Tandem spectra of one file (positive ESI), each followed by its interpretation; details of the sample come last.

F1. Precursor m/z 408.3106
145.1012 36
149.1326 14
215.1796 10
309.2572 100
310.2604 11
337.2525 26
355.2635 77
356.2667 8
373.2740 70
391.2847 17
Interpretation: Tentative: 12-Ketolithocholic acid (C24H38O4, [M+NH4]+), CC(CCC(=O)O)C1CCC2C3CCC4CC(O)CCC4(C)C3CC(=O)C12C, or a close isomer. Eluted at 5.4 min.
Peak formulas, by exact mass: 145.1012 C11H13+; 149.1326 C11H17+; 215.1796 C16H23+; 309.2572 C23H33+ (loss of CH9NO4); 337.2525 C24H33O+ (loss of H9NO3); 355.2635 C24H35O2+ (loss of 2 H2O + NH3); 373.2740 C24H37O3+ (loss of H2O + NH3); 391.2847 C24H39O4+ (loss of NH3)

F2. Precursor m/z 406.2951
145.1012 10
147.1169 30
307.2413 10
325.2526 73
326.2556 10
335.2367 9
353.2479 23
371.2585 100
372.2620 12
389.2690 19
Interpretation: Composition C24H40NO4+; not identified further. Class: Steroids and steroid derivatives. Eluted at 5.5 min.
Peak formulas, by exact mass: 145.1012 C11H13+; 147.1169 C11H15+; 307.2413 C23H31+ (loss of CH9NO4); 325.2526 C23H33O+ (loss of CH7NO3); 335.2367 C24H31O+ (loss of H9NO3); 353.2479 C24H33O2+ (loss of 2 H2O + NH3); 371.2585 C24H35O3+ (loss of H2O + NH3); 389.2690 C24H37O4+ (loss of NH3)

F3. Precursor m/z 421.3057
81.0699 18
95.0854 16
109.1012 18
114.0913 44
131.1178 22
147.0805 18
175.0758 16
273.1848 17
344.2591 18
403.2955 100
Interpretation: Ion C24H41N2O4+, likely [M+H]+ of C24H40N2O4; structure open. Eluted at 5.2 min.
Peak formulas, by exact mass: 81.0699 C6H9+; 95.0854 C7H11+; 109.1012 C8H13+; 114.0913 C6H12NO+; 131.1178 C6H15N2O+; 147.0805 C10H11O+; 175.0758 C11H11O2+; 273.1848 C18H25O2+; 344.2591 C22H34NO2+ (loss of C2H7NO2); 403.2955 C24H39N2O3+ (loss of H2O)

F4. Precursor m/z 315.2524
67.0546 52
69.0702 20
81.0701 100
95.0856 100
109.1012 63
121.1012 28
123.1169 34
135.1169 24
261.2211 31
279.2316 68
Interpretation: Ion C18H35O4+, likely [M+H]+ of C18H34O4; structure open. Eluted at 5.3 min.
Peak formulas, by exact mass: 67.0546 C5H7+; 69.0702 C5H9+; 81.0701 C6H9+; 95.0856 C7H11+; 109.1012 C8H13+; 121.1012 C9H13+; 123.1169 C9H15+; 135.1169 C10H15+; 261.2211 C18H29O+ (loss of 3 H2O); 279.2316 C18H31O2+ (loss of 2 H2O)
Ranked candidates for C18H34O4 [M+H]+: 18-hydroxy-(9,10)-epoxy-octadecanoate, O=C(O)CCCCCCCC1OC1CCCCCCCCO (0.10); something else (0.90)

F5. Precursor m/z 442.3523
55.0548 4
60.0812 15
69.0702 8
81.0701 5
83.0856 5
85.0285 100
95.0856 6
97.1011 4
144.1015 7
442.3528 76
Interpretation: CAR 18:1;O, C25H47NO5, [M+H]+; acylcarnitine by its class-specific fragments. Eluted at 5.3 min.
Peak formulas, by exact mass: 55.0548 C4H7+; 60.0812 C3H10N+; 69.0702 C5H9+; 81.0701 C6H9+; 83.0856 C6H11+; 85.0285 C4H5O2+; 95.0856 C7H11+; 97.1011 C7H13+; 144.1015 C7H14NO2+; 442.3528 C25H48NO5+ precursor

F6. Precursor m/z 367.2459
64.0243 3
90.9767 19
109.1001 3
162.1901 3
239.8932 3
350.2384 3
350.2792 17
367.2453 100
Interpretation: Unknown. Eluted at 5.1 min.

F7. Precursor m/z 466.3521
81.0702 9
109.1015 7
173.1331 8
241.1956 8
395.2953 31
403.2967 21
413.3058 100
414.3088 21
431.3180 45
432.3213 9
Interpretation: Ion C27H48NO5+, likely [M+NH4]+ of C27H44O5; structure open. Class: Steroids and steroid derivatives. Eluted at 5.3 min.
Peak formulas, by exact mass: 81.0702 C6H9+; 109.1015 C8H13+; 173.1331 C13H17+; 241.1956 C18H25+; 395.2953 C27H39O2+ (loss of H9NO3); 413.3058 C27H41O3+ (loss of 2 H2O + NH3)
Ranked candidates for C27H44O5 [M+NH4]+: CC(=CCCC(C)C1CCC2C3C(O)CC4CC(O)CCC4(C)C3CC(O)C12C)C(=O)O (0.10); CC(CCC(O)C(C)C(=O)O)C1CCC2C3C(O)C=C4CC(O)CCC4(C)C3CCC12C (0.07); something else (0.83)

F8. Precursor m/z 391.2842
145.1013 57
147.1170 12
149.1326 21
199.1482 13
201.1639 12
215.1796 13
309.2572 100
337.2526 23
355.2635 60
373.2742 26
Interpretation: Level 2: 12-Ketolithocholic acid | C24H38O4 | [M+H]+ | CC(CCC(=O)O)C1CCC2C3CCC4CC(O)CCC4(C)C3CC(=O)C12C. Eluted at 5.4 min.
Peak formulas, by exact mass: 145.1013 C11H13+; 147.1170 C11H15+; 149.1326 C11H17+; 199.1482 C15H19+; 201.1639 C15H21+; 215.1796 C16H23+; 309.2572 C23H33+ (loss of CH6O4); 337.2526 C24H33O+ (loss of 3 H2O); 355.2635 C24H35O2+ (loss of 2 H2O); 373.2742 C24H37O3+ (loss of H2O)

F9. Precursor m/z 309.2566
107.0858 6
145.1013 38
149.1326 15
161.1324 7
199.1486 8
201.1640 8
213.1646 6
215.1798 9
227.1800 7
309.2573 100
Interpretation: Composition C23H33+; not identified further. Possibly formed in the source. Eluted at 5.4 min.
Peak formulas, by exact mass: 107.0858 C8H11+; 145.1013 C11H13+; 149.1326 C11H17+; 161.1324 C12H17+; 199.1486 C15H19+; 201.1640 C15H21+; 213.1646 C16H21+ (loss of C7H12); 215.1798 C16H23+ (loss of C7H10); 227.1800 C17H23+ (loss of C6H10); 309.2573 C23H33+ precursor

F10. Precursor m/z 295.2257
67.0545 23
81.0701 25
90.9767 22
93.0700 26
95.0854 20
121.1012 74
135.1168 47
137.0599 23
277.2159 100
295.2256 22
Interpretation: Composition C18H31O3+; not identified further. Eluted at 5.0 min.
Peak formulas, by exact mass: 67.0545 C5H7+; 81.0701 C6H9+; 93.0700 C7H9+; 95.0854 C7H11+; 121.1012 C9H13+; 135.1168 C10H15+; 137.0599 C8H9O2+; 277.2159 C18H29O2+ (loss of H2O); 295.2256 C18H31O3+ precursor

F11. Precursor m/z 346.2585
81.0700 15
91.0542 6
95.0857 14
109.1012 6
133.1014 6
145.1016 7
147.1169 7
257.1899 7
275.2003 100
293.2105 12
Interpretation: Ion C18H36NO5+, likely [M+NH4]+ of C18H32O5; structure open. Eluted at 4.7 min.
Peak formulas, by exact mass: 81.0700 C6H9+; 91.0542 C7H7+; 95.0857 C7H11+; 109.1012 C8H13+; 133.1014 C10H13+; 145.1016 C11H13+; 147.1169 C11H15+; 257.1899 C18H25O+ (loss of H11NO4); 275.2003 C18H27O2+ (loss of H9NO3); 293.2105 C18H29O3+ (loss of 2 H2O + NH3)

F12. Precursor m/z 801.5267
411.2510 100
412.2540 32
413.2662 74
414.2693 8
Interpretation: Unknown. Eluted at 5.5 min.

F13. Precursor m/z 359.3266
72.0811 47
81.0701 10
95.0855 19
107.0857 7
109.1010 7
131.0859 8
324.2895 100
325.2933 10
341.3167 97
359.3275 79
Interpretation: Ion C20H43N2O3+, likely [M+H]+ of C20H42N2O3; structure open. Eluted at 4.6 min.
Peak formulas, by exact mass: 72.0811 C4H10N+; 81.0701 C6H9+; 95.0855 C7H11+; 107.0857 C8H11+; 109.1010 C8H13+; 131.0859 C10H11+; 324.2895 C20H38NO2+ (loss of H2O + NH3); 341.3167 C20H41N2O2+ (loss of H2O); 359.3275 C20H43N2O3+ precursor
Ranked candidates for C20H42N2O3 [M+H]+: NCCCCNC(=O)CCCCCCCCC(O)CCCCCCO (in silico) (0.09); NCCCCNC(=O)CCCCCCCC(O)CCCCCCCO (in silico) (0.07); something else (0.84)

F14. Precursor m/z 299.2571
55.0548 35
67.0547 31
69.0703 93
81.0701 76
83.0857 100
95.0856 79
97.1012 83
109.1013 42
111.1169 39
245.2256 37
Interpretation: Composition C18H35O3+; not identified further. Eluted at 5.1 min.
Peak formulas, by exact mass: 55.0548 C4H7+; 67.0547 C5H7+; 69.0703 C5H9+; 81.0701 C6H9+; 83.0857 C6H11+; 95.0856 C7H11+; 97.1012 C7H13+; 109.1013 C8H13+; 111.1169 C8H15+; 245.2256 C18H29+ (loss of 3 H2O)

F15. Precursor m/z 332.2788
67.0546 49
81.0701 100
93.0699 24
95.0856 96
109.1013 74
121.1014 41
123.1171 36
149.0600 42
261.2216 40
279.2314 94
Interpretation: Ion C18H38NO4+, likely [M+NH4]+ of C18H34O4; structure open. Eluted at 5.3 min.
Peak formulas, by exact mass: 67.0546 C5H7+; 81.0701 C6H9+; 93.0699 C7H9+; 95.0856 C7H11+; 109.1013 C8H13+; 121.1014 C9H13+; 123.1171 C9H15+; 261.2216 C18H29O+ (loss of H9NO3); 279.2314 C18H31O2+ (loss of 2 H2O + NH3)

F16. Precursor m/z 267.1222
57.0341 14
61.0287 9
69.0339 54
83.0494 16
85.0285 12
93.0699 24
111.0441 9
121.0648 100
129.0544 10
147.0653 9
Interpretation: Composition C14H19O5+; not identified further. Eluted at 5.0 min.
Peak formulas, by exact mass: 57.0341 C3H5O+; 61.0287 C2H5O2+; 69.0339 C4H5O+; 83.0494 C5H7O+; 85.0285 C4H5O2+; 93.0699 C7H9+; 111.0441 C6H7O2+; 121.0648 C8H9O+; 129.0544 C6H9O3+; 147.0653 C6H11O4+
Ranked candidates for C14H20O6 [M+H-H2O]+: Cc1ccc(C2OC(CO)C(O)C(C(O)CO)O2)cc1 (0.06); Cc1ccc(C2OCC(O)C(C(O)C(O)CO)O2)cc1 (0.06); something else (0.88)

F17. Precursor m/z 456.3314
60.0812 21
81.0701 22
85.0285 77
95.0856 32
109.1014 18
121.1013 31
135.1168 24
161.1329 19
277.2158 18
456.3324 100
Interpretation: Level 3: CAR 18:2;O2 | C25H45NO6 | [M+H]+. Eluted at 5.2 min.
Peak formulas, by exact mass: 60.0812 C3H10N+; 81.0701 C6H9+; 85.0285 C4H5O2+; 95.0856 C7H11+; 109.1014 C8H13+; 121.1013 C9H13+; 135.1168 C10H15+; 161.1329 C12H17+; 277.2158 C18H29O2+; 456.3324 C25H46NO6+ precursor

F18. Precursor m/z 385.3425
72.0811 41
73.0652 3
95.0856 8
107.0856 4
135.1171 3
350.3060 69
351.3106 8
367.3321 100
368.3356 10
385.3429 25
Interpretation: Ion C22H45N2O3+, likely [M+H]+ of C22H44N2O3; structure open. Eluted at 4.9 min.
Peak formulas, by exact mass: 72.0811 C4H10N+; 95.0856 C7H11+; 350.3060 C22H40NO2+ (loss of H2O + NH3); 367.3321 C22H43N2O2+ (loss of H2O); 385.3429 C22H45N2O3+ precursor

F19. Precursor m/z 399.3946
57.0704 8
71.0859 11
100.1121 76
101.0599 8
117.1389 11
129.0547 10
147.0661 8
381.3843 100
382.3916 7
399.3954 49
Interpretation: Ion C24H51N2O2+, likely [M+H]+ of C24H50N2O2; structure open. Class: Fatty Acyls. Eluted at 5.5 min.
Peak formulas, by exact mass: 57.0704 C4H9+; 71.0859 C5H11+; 100.1121 C6H14N+; 101.0599 C5H9O2+; 117.1389 C6H17N2+; 381.3843 C24H49N2O+ (loss of H2O); 399.3954 C24H51N2O2+ precursor
Ranked candidates for C24H50N2O2 [M+H]+: N-(6-aminohexyl)-12-hydroxyoctadecanamide, CCCCCCC(O)CCCCCCCCCCC(=O)NCCCCCCN (0.30); CCCCCCCCCCCCCCCC(O)CC(=O)NCCCCCCN (in silico) (0.04); CCCCCCCCC(O)CCCCCCCCC(=O)NCCCCCCN (in silico) (0.03); something else (0.63)

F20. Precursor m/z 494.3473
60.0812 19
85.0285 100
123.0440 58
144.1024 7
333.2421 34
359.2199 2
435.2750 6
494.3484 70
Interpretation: CAR 21:4;O2, C28H47NO6, [M+H]+; acylcarnitine by its class-specific fragments. Only the carbons, unsaturation and extra oxygens of the chain are known. Eluted at 5.3 min.
Peak formulas, by exact mass: 60.0812 C3H10N+; 85.0285 C4H5O2+; 123.0440 C7H7O2+; 144.1024 C7H14NO2+; 333.2421 C21H33O3+; 435.2750 C25H39O6+ (loss of C3H9N); 494.3484 C28H48NO6+ precursor

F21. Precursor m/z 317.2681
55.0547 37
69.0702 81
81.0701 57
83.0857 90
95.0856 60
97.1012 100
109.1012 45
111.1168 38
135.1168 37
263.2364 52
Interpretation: Ion C18H37O4+, likely [M+H]+ of C18H36O4; structure open. Eluted at 5.1 min.
Peak formulas, by exact mass: 55.0547 C4H7+; 69.0702 C5H9+; 81.0701 C6H9+; 83.0857 C6H11+; 95.0856 C7H11+; 97.1012 C7H13+; 109.1012 C8H13+; 111.1168 C8H15+; 135.1168 C10H15+; 263.2364 C18H31O+ (loss of 3 H2O)

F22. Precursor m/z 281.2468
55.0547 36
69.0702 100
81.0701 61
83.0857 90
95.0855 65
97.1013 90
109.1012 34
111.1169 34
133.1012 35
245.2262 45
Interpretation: Composition C18H33O2+; not identified further. Class: Fatty Acyls. Eluted at 5.1 min.
Peak formulas, by exact mass: 55.0547 C4H7+; 69.0702 C5H9+; 81.0701 C6H9+; 83.0857 C6H11+; 95.0855 C7H11+; 97.1013 C7H13+; 109.1012 C8H13+; 111.1169 C8H15+; 133.1012 C10H13+; 245.2262 C18H29+ (loss of 2 H2O)

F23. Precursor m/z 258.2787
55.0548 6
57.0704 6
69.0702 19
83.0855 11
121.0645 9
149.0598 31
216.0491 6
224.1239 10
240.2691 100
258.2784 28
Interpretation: Ion C16H36NO+, likely [M+H]+ of C16H35NO; structure open. Eluted at 4.8 min.
Peak formulas, by exact mass: 55.0548 C4H7+; 57.0704 C4H9+; 69.0702 C5H9+; 83.0855 C6H11+; 240.2691 C16H34N+ (loss of H2O); 258.2784 C16H36NO+ precursor
Ranked candidates for C16H35NO [M+H]+: 1-aminohexadecan-2-ol, CCCCCCCCCCCCCCC(O)CN (0.22); CCCCCCCCCCCCC(O)CCCN (in silico) (0.03); something else (0.75)

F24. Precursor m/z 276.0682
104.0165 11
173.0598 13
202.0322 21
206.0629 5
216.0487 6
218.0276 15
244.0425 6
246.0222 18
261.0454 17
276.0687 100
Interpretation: Ion C14H14NO3S+, likely [M+H]+ of C14H13NO3S; structure open. Eluted at 4.7 min.
Peak formulas, by exact mass: 104.0165 C3H6NOS+; 173.0598 C11H9O2+; 202.0322 C11H8NOS+ (loss of C3H6O2); 206.0629 C11H12NOS+ (loss of C3H2O2); 216.0487 C12H10NOS+ (loss of C2H4O2); 218.0276 C11H8NO2S+ (loss of C3H6O); 244.0425 C13H10NO2S+ (loss of CH4O); 246.0222 C12H8NO3S+ (loss of C2H6); 261.0454 C13H11NO3S+•; 276.0687 C14H14NO3S+ precursor

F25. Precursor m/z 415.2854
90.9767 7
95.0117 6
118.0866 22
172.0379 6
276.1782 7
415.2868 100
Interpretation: Unassigned. Eluted at 4.9 min.

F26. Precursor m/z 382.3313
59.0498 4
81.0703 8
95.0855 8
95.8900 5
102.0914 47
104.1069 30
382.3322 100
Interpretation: Composition C23H44NO3+; not identified further. Class: Fatty Acyls. Eluted at 5.5 min.
Peak formulas, by exact mass: 59.0498 C3H7O+; 81.0703 C6H9+; 95.0855 C7H11+; 102.0914 C5H12NO+; 104.1069 C5H14NO+; 382.3322 C23H44NO3+ precursor

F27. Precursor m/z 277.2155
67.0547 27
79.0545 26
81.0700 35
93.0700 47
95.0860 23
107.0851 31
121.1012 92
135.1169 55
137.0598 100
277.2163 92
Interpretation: Composition C18H29O2+; not identified further. Class: Fatty Acyls. Eluted at 5.0 min.
Peak formulas, by exact mass: 67.0547 C5H7+; 79.0545 C6H7+; 81.0700 C6H9+; 93.0700 C7H9+; 95.0860 C7H11+; 107.0851 C8H11+; 121.1012 C9H13+; 135.1169 C10H15+; 137.0598 C8H9O2+; 277.2163 C18H29O2+ precursor

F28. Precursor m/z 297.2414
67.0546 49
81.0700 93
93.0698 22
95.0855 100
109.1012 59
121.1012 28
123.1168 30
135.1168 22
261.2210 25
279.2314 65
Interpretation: Composition C18H33O3+; not identified further. Eluted at 5.3 min.
Peak formulas, by exact mass: 67.0546 C5H7+; 81.0700 C6H9+; 93.0698 C7H9+; 95.0855 C7H11+; 109.1012 C8H13+; 121.1012 C9H13+; 123.1168 C9H15+; 135.1168 C10H15+; 261.2210 C18H29O+ (loss of 2 H2O); 279.2314 C18H31O2+ (loss of H2O)

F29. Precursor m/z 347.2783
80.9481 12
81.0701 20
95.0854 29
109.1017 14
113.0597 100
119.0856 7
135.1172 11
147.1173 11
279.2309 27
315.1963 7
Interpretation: Ion C19H39O5+, likely [M+H]+ of C19H38O5; structure open. Eluted at 5.0 min.
Peak formulas, by exact mass: 81.0701 C6H9+; 95.0854 C7H11+; 109.1017 C8H13+; 113.0597 C6H9O2+; 119.0856 C9H11+; 135.1172 C10H15+; 147.1173 C11H15+; 279.2309 C18H31O2+ (loss of CH8O3)

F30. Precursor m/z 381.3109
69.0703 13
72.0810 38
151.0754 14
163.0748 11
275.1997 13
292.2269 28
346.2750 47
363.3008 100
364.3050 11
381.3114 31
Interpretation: Ion C22H41N2O3+, likely [M+H]+ of C22H40N2O3; structure open. Eluted at 4.8 min.
Peak formulas, by exact mass: 69.0703 C5H9+; 72.0810 C4H10N+; 151.0754 C9H11O2+; 163.0748 C10H11O2+; 292.2269 C18H30NO2+ (loss of C4H11NO); 346.2750 C22H36NO2+ (loss of H2O + NH3); 363.3008 C22H39N2O2+ (loss of H2O); 381.3114 C22H41N2O3+ precursor

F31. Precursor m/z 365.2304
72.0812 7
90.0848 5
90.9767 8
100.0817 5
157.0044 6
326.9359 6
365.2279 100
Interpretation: Not annotated. Eluted at 5.2 min.

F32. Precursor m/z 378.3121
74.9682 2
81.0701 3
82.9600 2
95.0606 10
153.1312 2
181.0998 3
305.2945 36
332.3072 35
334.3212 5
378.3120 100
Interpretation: Ion C22H40N3O2+, likely [M+H]+ of C22H39N3O2; structure open. Class: Carboxylic acids and derivatives. Eluted at 5.3 min.
Peak formulas, by exact mass: 81.0701 C6H9+; 95.0606 C5H7N2+; 305.2945 C20H37N2+ (loss of C2H3NO2); 332.3072 C21H38N3+ (loss of CH2O2); 334.3212 C21H40N3+ (loss of CO2); 378.3120 C22H40N3O2+ precursor
Ranked candidates for C22H39N3O2 [M+H]+: CCCCCCCCCCCCCCCC1NC(C(=O)O)Cc2[nH]cnc21 (in silico) (0.19); something else (0.81)

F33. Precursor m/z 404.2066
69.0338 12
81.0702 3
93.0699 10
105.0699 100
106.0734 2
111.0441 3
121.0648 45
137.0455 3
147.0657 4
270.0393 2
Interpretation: Ion C22H30NO6+, likely [M+NH4]+ of C22H26O6; structure open. Eluted at 5.0 min.
Peak formulas, by exact mass: 69.0338 C4H5O+; 93.0699 C7H9+; 105.0699 C8H9+; 121.0648 C8H9O+; 147.0657 C6H11O4+
Ranked candidates for C22H26O6 [M+NH4]+: Cc1ccc(C2OC3COC(c4ccc(C)cc4)OC3C(C(O)CO)O2)cc1 (0.47); Cc1ccc(C2OCC(C(O)C(O)C3COC(c4ccc(C)cc4)O3)O2)cc1 (0.09); Cc1ccccc1C1OC2COC(c3ccccc3C)OC2C(C(O)CO)O1 (0.04); Cc1ccc(C2OCC(C3OC(c4ccc(C)cc4)OC3C(O)CO)O2)cc1 (0.03); something else (0.37)

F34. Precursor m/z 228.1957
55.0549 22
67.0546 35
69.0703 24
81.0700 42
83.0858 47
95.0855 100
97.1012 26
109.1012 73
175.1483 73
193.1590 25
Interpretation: Composition C13H26NO2+; not identified further. Class: Fatty Acyls. Eluted at 4.7 min.
Peak formulas, by exact mass: 55.0549 C4H7+; 67.0546 C5H7+; 69.0703 C5H9+; 81.0700 C6H9+; 83.0858 C6H11+; 95.0855 C7H11+; 97.1012 C7H13+; 109.1012 C8H13+; 175.1483 C13H19+ (loss of 2 H2O + NH3); 193.1590 C13H21O+ (loss of H2O + NH3)

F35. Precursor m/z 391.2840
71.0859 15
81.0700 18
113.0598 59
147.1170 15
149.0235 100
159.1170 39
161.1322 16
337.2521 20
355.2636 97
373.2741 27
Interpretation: Composition C24H39O4+; not identified further. Class: Steroids and steroid derivatives. Eluted at 4.8 min.
Peak formulas, by exact mass: 71.0859 C5H11+; 81.0700 C6H9+; 113.0598 C6H9O2+; 147.1170 C11H15+; 149.0235 C8H5O3+; 159.1170 C12H15+; 161.1322 C12H17+; 337.2521 C24H33O+ (loss of 3 H2O); 355.2636 C24H35O2+ (loss of 2 H2O); 373.2741 C24H37O3+ (loss of H2O)

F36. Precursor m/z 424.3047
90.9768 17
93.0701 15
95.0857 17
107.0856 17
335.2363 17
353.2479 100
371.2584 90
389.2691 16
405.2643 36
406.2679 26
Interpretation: Ion C24H42NO5+, likely [M+NH4]+ of C24H38O5; structure open. Eluted at 4.8 min.
Peak formulas, by exact mass: 93.0701 C7H9+; 95.0857 C7H11+; 107.0856 C8H11+; 335.2363 C24H31O+ (loss of H11NO4); 353.2479 C24H33O2+ (loss of H9NO3); 371.2584 C24H35O3+ (loss of 2 H2O + NH3); 389.2691 C24H37O4+ (loss of H2O + NH3)
Ranked candidates for C24H38O5 [M+NH4]+: 3-Dehydrocholic acid, CC(CCC(=O)O)C1CCC2C3C(O)CC4CC(=O)CCC4(C)C3CC(O)C12C (0.30); CC(CCC(=O)O)C1CCC2C3C(O)CC4CC(O)CCC4(C)C3C(=O)CC12C (0.06); CC(CCC(=O)O)C1CCC2C3CCC4CC(O)CC(=O)C4(C)C3CC(O)C12C (0.05); 6beta,12alpha-Dihydroxy-3-oxo-5beta-cholan-24-oic Acid, CC(CCC(=O)O)C1CCC2C3CC(O)C4CC(=O)CCC4(C)C3CC(O)C12C (0.03); something else (0.56)

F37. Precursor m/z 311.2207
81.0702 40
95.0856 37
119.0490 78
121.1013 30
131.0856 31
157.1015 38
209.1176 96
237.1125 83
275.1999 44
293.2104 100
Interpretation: Composition C18H31O4+; not identified further. Eluted at 5.2 min.
Peak formulas, by exact mass: 81.0702 C6H9+; 95.0856 C7H11+; 119.0490 C8H7O+; 121.1013 C9H13+; 131.0856 C10H11+; 157.1015 C12H13+; 209.1176 C12H17O3+; 275.1999 C18H27O2+ (loss of 2 H2O); 293.2104 C18H29O3+ (loss of H2O)

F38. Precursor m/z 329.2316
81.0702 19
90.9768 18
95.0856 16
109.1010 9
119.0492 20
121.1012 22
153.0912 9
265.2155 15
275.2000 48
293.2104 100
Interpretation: Composition C18H33O5+; not identified further. Class: Fatty Acyls. Eluted at 5.2 min.
Peak formulas, by exact mass: 81.0702 C6H9+; 95.0856 C7H11+; 109.1010 C8H13+; 119.0492 C8H7O+; 121.1012 C9H13+; 153.0912 C9H13O2+; 265.2155 C17H29O2+ (loss of CH2O2 + H2O); 275.2000 C18H27O2+ (loss of 3 H2O); 293.2104 C18H29O3+ (loss of 2 H2O)
